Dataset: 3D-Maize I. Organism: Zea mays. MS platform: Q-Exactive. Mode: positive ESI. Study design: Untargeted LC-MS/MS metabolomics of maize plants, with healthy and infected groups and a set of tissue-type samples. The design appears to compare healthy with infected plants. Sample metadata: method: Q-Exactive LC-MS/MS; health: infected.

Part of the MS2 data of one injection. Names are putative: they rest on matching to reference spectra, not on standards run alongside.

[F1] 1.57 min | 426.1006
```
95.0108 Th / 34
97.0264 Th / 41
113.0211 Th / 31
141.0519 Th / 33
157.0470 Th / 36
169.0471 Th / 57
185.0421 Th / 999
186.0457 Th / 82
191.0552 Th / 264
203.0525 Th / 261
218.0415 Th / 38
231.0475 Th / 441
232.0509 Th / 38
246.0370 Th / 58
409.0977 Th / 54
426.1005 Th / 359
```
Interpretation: Ion C16H21NNaO11+, likely [M+Na]+ of C16H21NO11; structure open. (p = 0.96).
Peak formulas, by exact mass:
97.0264 = C3H6NaO2+
169.0471 = C6H10NaO4+
185.0421 = C6H10NaO5+
191.0552 = C7H11O6+
203.0525 = C6H12NaO6+
231.0475 = C7H12NaO7+ (C9H9NO4 lost)
246.0370 = C10H9NNaO5+ (C6H12O6 lost)
426.1005 = C16H21NNaO11+ precursor
Ranked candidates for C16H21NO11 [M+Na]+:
COc1ccc2c(c1OC)OC(OC1OC(CO)C(O)C(O)C1O)C(=O)N2O, p=0.46
COc1ccc2c(c1)OC(O)(C1(O)C(O)OC(CO)C(O)C1O)C(=O)N2OC, p=0.05
COc1cc2c(cc1OC)N(O)C(=O)C(OC1OC(CO)C(O)C(O)C1O)O2 (in silico), p=0.04
COc1c(CO)ccc2c1OC(OC1OC(CO)C(O)C(O)C1O)C(=O)N2O, p=0.04
something else, p=0.41

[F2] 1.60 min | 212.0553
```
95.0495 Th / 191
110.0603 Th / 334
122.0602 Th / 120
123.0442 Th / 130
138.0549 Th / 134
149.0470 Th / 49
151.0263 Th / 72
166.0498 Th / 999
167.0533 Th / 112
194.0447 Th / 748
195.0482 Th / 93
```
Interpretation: Composition C9H10NO5+; not identified further. (p = 1.00).
Peak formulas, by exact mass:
95.0495 = C6H7O+ (C3H3NO4 lost)
110.0603 = C6H8NO+ (C3H2O4 lost)
122.0602 = C7H8NO+ (C2H2O4 lost)
123.0442 = C7H7O2+ (C2H3NO3 lost)
138.0549 = C7H8NO2+ (C2H2O3 lost)
166.0498 = C8H8NO3+ (CH2O2 lost)
194.0447 = C9H8NO4+ (H2O lost)

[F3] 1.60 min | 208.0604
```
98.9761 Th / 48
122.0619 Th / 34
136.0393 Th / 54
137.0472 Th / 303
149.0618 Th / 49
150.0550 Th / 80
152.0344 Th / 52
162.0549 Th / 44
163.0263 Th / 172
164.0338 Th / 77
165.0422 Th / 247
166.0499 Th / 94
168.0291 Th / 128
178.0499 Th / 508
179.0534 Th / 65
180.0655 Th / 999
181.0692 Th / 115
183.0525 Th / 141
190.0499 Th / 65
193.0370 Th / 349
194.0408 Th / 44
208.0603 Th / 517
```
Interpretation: Composition C10H10NO4+; not identified further. (p = 1.00).
Peak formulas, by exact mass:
136.0393 = C7H6NO2+ (C3H4O2 lost)
137.0472 = C7H7NO2+•
150.0550 = C8H8NO2+ (C2H2O2 lost)
152.0344 = C7H6NO3+ (C3H4O lost)
162.0549 = C9H8NO2+ (CH2O2 lost)
163.0263 = C8H5NO3+•
164.0338 = C8H6NO3+ (C2H4O lost)
165.0422 = C8H7NO3+•
166.0499 = C8H8NO3+ (C2H2O lost)
168.0291 = C7H6NO4+ (C3H4 lost)
178.0499 = C9H8NO3+ (CH2O lost)
180.0655 = C9H10NO3+ (CO lost)
183.0525 = C8H9NO4+•
190.0499 = C10H8NO3+ (H2O lost)
193.0370 = C9H7NO4+•
208.0603 = C10H10NO4+ precursor

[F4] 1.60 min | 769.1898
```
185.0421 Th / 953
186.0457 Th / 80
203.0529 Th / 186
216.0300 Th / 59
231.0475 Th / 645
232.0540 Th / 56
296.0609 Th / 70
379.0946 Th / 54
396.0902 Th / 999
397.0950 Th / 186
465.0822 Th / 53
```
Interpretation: Composition C30H38N2NaO20+; not identified further. (p = 0.97).
Peak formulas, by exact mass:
185.0421 = C6H10NaO5+
203.0529 = C6H12NaO6+
216.0300 = C11H6NO4+
396.0902 = C15H19NNaO10+

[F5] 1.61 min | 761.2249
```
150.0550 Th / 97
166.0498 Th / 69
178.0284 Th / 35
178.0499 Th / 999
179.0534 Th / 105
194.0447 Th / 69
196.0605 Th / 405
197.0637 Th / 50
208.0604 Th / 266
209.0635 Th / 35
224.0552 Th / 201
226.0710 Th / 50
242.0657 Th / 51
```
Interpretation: No confident match or formula.

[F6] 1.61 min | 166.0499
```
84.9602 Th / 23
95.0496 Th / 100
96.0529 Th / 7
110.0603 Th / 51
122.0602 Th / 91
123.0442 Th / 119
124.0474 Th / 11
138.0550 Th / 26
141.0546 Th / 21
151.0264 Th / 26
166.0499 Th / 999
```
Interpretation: C8H7NO3, [M+H]+: Coixol or an isomer (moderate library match). COc1ccc2[nH]c(=O)oc2c1 Possibly an in-source product of F2.
Peak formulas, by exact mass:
95.0496 = C6H7O+ (C2HNO2 lost)
110.0603 = C6H8NO+ (C2O2 lost)
122.0602 = C7H8NO+ (CO2 lost)
123.0442 = C7H7O2+ (HNCO lost)
138.0550 = C7H8NO2+ (CO lost)
151.0264 = C7H5NO3+•
166.0499 = C8H8NO3+ precursor

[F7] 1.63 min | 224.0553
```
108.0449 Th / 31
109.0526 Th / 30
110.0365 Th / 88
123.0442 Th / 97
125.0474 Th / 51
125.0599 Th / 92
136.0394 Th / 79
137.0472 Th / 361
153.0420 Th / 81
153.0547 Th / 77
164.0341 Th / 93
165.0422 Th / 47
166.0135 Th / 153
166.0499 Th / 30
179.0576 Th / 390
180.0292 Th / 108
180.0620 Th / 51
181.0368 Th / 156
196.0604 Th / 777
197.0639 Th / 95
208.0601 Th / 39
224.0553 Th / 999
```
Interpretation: Composition C10H10NO5+; not identified further. (p = 1.00).
Peak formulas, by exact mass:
110.0365 = C6H6O2+•
123.0442 = C7H7O2+ (C3H3NO3 lost)
125.0599 = C7H9O2+ (C3HNO3 lost)
136.0394 = C7H6NO2+ (C3H4O3 lost)
137.0472 = C7H7NO2+•
153.0420 = C7H7NO3+•
153.0547 = C8H9O3+ (C2HNO2 lost)
164.0341 = C8H6NO3+ (C2H4O2 lost)
166.0135 = C7H4NO4+ (C3H6O lost)
179.0576 = C9H9NO3+•
180.0292 = C8H6NO4+ (C2H4O lost)
181.0368 = C8H7NO4+•
196.0604 = C9H10NO4+ (CO lost)
224.0553 = C10H10NO5+ precursor

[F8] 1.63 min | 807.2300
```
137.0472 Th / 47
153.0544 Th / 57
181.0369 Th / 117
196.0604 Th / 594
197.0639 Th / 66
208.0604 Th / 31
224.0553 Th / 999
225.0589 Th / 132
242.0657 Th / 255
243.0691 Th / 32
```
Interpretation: Composition C32H43N2O22+; not identified further. (p = 0.93).
Peak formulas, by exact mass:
153.0544 = C8H9O3+
181.0369 = C8H7NO4+•
196.0604 = C9H10NO4+
224.0553 = C10H10NO5+
242.0657 = C10H12NO6+
Ranked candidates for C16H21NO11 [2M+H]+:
COc1ccc2c(c1OC)OC(OC1OC(CO)C(O)C(O)C1O)C(=O)N2O, p=0.30
something else, p=0.70

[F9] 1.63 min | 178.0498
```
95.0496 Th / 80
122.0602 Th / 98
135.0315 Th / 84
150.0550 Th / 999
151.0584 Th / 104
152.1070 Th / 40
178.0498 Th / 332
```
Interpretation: Composition C9H8NO3+; not identified further. (p = 1.00).
Peak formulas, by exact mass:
95.0496 = C6H7O+ (C3HNO2 lost)
122.0602 = C7H8NO+ (C2O2 lost)
150.0550 = C8H8NO2+ (CO lost)
178.0498 = C9H8NO3+ precursor

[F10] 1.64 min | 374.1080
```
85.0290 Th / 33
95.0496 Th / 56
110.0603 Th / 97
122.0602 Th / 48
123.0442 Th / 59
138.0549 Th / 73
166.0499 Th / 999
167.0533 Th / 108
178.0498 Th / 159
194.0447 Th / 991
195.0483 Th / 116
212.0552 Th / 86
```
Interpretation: C15H19NO10, [M+H]+: DIMBOA + O-Hex or an isomer (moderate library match). COc1ccc2c(c1)OC(OC1OC(CO)C(O)C(O)C1O)C(=O)N2O.
Peak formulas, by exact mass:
85.0290 = C4H5O2+
95.0496 = C6H7O+
110.0603 = C6H8NO+
122.0602 = C7H8NO+
138.0549 = C7H8NO2+
166.0499 = C8H8NO3+
178.0498 = C9H8NO3+ (C6H12O7 lost)
194.0447 = C9H8NO4+ (C6H12O6 lost)
212.0552 = C9H10NO5+ (C6H10O5 lost)

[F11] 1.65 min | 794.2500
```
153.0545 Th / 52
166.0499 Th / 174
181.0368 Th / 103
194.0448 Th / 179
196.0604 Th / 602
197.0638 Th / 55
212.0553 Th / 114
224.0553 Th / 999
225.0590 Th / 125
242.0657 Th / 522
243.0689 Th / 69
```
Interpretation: No confident match or formula.

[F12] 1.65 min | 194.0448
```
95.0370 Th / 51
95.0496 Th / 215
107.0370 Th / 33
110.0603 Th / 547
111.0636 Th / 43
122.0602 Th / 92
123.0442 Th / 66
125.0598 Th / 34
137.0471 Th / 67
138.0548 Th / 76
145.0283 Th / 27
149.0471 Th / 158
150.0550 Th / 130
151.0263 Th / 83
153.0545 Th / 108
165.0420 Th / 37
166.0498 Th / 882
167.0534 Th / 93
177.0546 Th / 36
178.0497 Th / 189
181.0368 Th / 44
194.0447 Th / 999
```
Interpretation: Composition C9H8NO4+; not identified further. (p = 1.00).
Peak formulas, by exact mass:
95.0496 = C6H7O+ (C3HNO3 lost)
110.0603 = C6H8NO+ (C3O3 lost)
122.0602 = C7H8NO+ (C2O3 lost)
123.0442 = C7H7O2+ (C2HNO2 lost)
138.0548 = C7H8NO2+ (C2O2 lost)
149.0471 = C8H7NO2+•
150.0550 = C8H8NO2+ (CO2 lost)
166.0498 = C8H8NO3+ (CO lost)
194.0447 = C9H8NO4+ precursor

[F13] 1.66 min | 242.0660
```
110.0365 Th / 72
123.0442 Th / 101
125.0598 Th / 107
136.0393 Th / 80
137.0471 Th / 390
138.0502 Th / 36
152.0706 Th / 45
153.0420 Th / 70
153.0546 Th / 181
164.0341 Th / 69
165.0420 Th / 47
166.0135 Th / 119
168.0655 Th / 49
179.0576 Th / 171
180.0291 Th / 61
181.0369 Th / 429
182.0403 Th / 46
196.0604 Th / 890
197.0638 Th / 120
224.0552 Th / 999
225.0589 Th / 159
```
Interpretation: Composition C10H12NO6+; not identified further. (p = 1.00).
Peak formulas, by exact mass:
123.0442 = C7H7O2+ (C3H5NO4 lost)
125.0598 = C7H9O2+ (C3H3NO4 lost)
136.0393 = C7H6NO2+ (C3H6O4 lost)
137.0471 = C7H7NO2+•
152.0706 = C8H10NO2+ (C2H2O4 lost)
153.0546 = C8H9O3+ (C2H3NO3 lost)
164.0341 = C8H6NO3+ (C2H6O3 lost)
166.0135 = C7H4NO4+ (C3H8O2 lost)
168.0655 = C8H10NO3+ (C2H2O3 lost)
179.0576 = C9H9NO3+•
180.0291 = C8H6NO4+ (C2H6O2 lost)
181.0369 = C8H7NO4+•
196.0604 = C9H10NO4+ (CH2O2 lost)
224.0552 = C10H10NO5+ (H2O lost)

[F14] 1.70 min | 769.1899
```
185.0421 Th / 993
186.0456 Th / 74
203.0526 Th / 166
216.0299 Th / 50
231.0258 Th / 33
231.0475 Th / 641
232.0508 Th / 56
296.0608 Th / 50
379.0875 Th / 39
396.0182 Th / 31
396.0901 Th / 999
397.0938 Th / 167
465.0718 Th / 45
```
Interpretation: Composition C30H38N2NaO20+; not identified further. (p = 0.97).
Peak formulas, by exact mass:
185.0421 = C6H10NaO5+
216.0299 = C11H6NO4+
396.0901 = C15H19NNaO10+

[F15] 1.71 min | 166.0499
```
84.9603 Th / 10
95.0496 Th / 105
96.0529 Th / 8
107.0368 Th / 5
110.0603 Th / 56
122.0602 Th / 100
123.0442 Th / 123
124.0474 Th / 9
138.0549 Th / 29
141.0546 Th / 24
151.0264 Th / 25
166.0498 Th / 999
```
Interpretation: Formula C8H7NO3, ion [M+H]+. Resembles Coixol (COc1ccc2[nH]c(=O)oc2c1) but not peak for peak; possibly an isomer. Possibly an in-source product of F11.
Peak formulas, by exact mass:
95.0496 = C6H7O+ (C2HNO2 lost)
110.0603 = C6H8NO+ (C2O2 lost)
122.0602 = C7H8NO+ (CO2 lost)
123.0442 = C7H7O2+ (HNCO lost)
138.0549 = C7H8NO2+ (CO lost)
151.0264 = C7H5NO3+•
166.0498 = C8H8NO3+ precursor

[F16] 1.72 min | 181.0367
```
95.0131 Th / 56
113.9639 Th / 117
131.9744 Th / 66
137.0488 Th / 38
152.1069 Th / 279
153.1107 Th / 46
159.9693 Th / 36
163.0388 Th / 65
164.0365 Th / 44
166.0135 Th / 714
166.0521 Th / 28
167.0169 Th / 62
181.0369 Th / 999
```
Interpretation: No annotation.

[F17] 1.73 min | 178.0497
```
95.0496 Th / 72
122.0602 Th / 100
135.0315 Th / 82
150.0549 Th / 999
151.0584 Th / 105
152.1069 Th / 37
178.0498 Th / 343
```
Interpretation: Composition C9H8NO3+; not identified further. (p = 1.00).
Peak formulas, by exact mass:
95.0496 = C6H7O+ (C3HNO2 lost)
122.0602 = C7H8NO+ (C2O2 lost)
150.0549 = C8H8NO2+ (CO lost)
178.0498 = C9H8NO3+ precursor

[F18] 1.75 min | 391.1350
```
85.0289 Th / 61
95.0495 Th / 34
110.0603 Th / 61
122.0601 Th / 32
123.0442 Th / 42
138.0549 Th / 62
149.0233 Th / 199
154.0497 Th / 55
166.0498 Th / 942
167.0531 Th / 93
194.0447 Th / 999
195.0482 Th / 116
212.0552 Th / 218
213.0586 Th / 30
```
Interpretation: [M+NH4]+ of C15H19NO10: DIMBOA + O-Hex, COc1ccc2c(c1)OC(OC1OC(CO)C(O)C(O)C1O)C(=O)N2O, or an isomer much like it. (p = 0.90).
Peak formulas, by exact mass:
85.0289 = C4H5O2+
110.0603 = C6H8NO+
123.0442 = C7H7O2+
138.0549 = C7H8NO2+
149.0233 = C8H5O3+
154.0497 = C7H8NO3+
166.0498 = C8H8NO3+
194.0447 = C9H8NO4+ (C6H15NO6 lost)
212.0552 = C9H10NO5+ (C6H13NO5 lost)
Ranked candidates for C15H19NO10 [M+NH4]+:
DIMBOA + O-Hex, COc1ccc2c(c1)OC(OC1OC(CO)C(O)C(O)C1O)C(=O)N2O, p=0.90
something else, p=0.10

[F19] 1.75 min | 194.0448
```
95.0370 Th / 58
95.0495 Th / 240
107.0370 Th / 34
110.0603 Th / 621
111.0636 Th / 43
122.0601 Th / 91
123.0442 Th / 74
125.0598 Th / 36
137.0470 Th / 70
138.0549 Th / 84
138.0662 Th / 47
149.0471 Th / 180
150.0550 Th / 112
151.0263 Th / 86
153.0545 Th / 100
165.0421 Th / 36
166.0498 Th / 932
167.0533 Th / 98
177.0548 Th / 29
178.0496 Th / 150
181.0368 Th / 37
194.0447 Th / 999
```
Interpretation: Composition C9H8NO4+; not identified further. (p = 1.00).
Peak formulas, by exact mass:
95.0495 = C6H7O+ (C3HNO3 lost)
110.0603 = C6H8NO+ (C3O3 lost)
122.0601 = C7H8NO+ (C2O3 lost)
123.0442 = C7H7O2+ (C2HNO2 lost)
138.0549 = C7H8NO2+ (C2O2 lost)
149.0471 = C8H7NO2+•
150.0550 = C8H8NO2+ (CO2 lost)
166.0498 = C8H8NO3+ (CO lost)
194.0447 = C9H8NO4+ precursor

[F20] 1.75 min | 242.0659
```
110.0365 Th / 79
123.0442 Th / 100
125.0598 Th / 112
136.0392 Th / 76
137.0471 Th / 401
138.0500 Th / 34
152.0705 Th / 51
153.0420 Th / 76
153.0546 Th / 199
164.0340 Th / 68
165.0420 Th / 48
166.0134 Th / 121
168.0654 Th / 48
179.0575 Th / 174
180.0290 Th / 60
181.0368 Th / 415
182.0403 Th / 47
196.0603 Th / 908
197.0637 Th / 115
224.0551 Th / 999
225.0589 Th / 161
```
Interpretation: Composition C10H12NO6+; not identified further. (p = 1.00).
Peak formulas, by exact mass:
123.0442 = C7H7O2+ (C3H5NO4 lost)
125.0598 = C7H9O2+ (C3H3NO4 lost)
136.0392 = C7H6NO2+ (C3H6O4 lost)
137.0471 = C7H7NO2+•
152.0705 = C8H10NO2+ (C2H2O4 lost)
153.0546 = C8H9O3+ (C2H3NO3 lost)
164.0340 = C8H6NO3+ (C2H6O3 lost)
166.0134 = C7H4NO4+ (C3H8O2 lost)
168.0654 = C8H10NO3+ (C2H2O3 lost)
179.0575 = C9H9NO3+•
180.0290 = C8H6NO4+ (C2H6O2 lost)
181.0368 = C8H7NO4+•
196.0603 = C9H10NO4+ (CH2O2 lost)
224.0551 = C10H10NO5+ (H2O lost)

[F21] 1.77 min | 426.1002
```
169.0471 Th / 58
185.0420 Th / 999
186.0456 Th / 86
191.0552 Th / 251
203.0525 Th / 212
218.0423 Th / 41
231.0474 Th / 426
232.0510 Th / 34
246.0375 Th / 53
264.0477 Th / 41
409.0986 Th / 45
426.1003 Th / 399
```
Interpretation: Ion C16H21NNaO11+, likely [M+Na]+ of C16H21NO11; structure open. (p = 0.96).
Peak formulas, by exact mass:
169.0471 = C6H10NaO4+
185.0420 = C6H10NaO5+
191.0552 = C7H11O6+
203.0525 = C6H12NaO6+
218.0423 = C9H9NNaO4+
231.0474 = C7H12NaO7+ (C9H9NO4 lost)
246.0375 = C10H9NNaO5+ (C6H12O6 lost)
264.0477 = C10H11NNaO6+ (C6H10O5 lost)
426.1003 = C16H21NNaO11+ precursor
Ranked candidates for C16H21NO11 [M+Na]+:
COc1ccc2c(c1OC)OC(OC1OC(CO)C(O)C(O)C1O)C(=O)N2O, p=0.46
COc1ccc2c(c1)OC(O)(C1(O)C(O)OC(CO)C(O)C1O)C(=O)N2OC, p=0.05
COc1cc2c(cc1OC)N(O)C(=O)C(OC1OC(CO)C(O)C(O)C1O)O2 (in silico), p=0.04
COc1c(CO)ccc2c1OC(OC1OC(CO)C(O)C(O)C1O)C(=O)N2O, p=0.04
something else, p=0.41

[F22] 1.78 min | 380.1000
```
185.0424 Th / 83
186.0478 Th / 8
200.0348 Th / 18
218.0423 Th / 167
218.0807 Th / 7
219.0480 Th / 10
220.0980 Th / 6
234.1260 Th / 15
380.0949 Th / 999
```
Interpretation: Not annotated.

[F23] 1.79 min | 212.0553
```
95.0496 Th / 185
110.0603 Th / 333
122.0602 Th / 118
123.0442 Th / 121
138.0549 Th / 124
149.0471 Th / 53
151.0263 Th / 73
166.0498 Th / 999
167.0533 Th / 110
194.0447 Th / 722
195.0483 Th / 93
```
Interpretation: Composition C9H10NO5+; not identified further. (p = 1.00).
Peak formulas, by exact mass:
95.0496 = C6H7O+ (C3H3NO4 lost)
110.0603 = C6H8NO+ (C3H2O4 lost)
122.0602 = C7H8NO+ (C2H2O4 lost)
123.0442 = C7H7O2+ (C2H3NO3 lost)
138.0549 = C7H8NO2+ (C2H2O3 lost)
166.0498 = C8H8NO3+ (CH2O2 lost)
194.0447 = C9H8NO4+ (H2O lost)

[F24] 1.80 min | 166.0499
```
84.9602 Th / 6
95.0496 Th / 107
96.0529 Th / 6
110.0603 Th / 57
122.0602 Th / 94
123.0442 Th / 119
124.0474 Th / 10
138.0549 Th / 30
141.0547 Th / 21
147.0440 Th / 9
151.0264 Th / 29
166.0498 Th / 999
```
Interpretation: Tentative: Coixol (C8H7NO3, [M+H]+), COc1ccc2[nH]c(=O)oc2c1, or a close isomer. Possibly an in-source product of F18.
Peak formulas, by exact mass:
95.0496 = C6H7O+ (C2HNO2 lost)
110.0603 = C6H8NO+ (C2O2 lost)
122.0602 = C7H8NO+ (CO2 lost)
123.0442 = C7H7O2+ (HNCO lost)
138.0549 = C7H8NO2+ (CO lost)
151.0264 = C7H5NO3+•
166.0498 = C8H8NO3+ precursor

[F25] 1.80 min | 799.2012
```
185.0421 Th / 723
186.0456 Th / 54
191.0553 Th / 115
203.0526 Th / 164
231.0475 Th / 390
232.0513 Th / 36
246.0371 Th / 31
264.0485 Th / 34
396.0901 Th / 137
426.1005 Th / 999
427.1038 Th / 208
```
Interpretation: Unassigned.
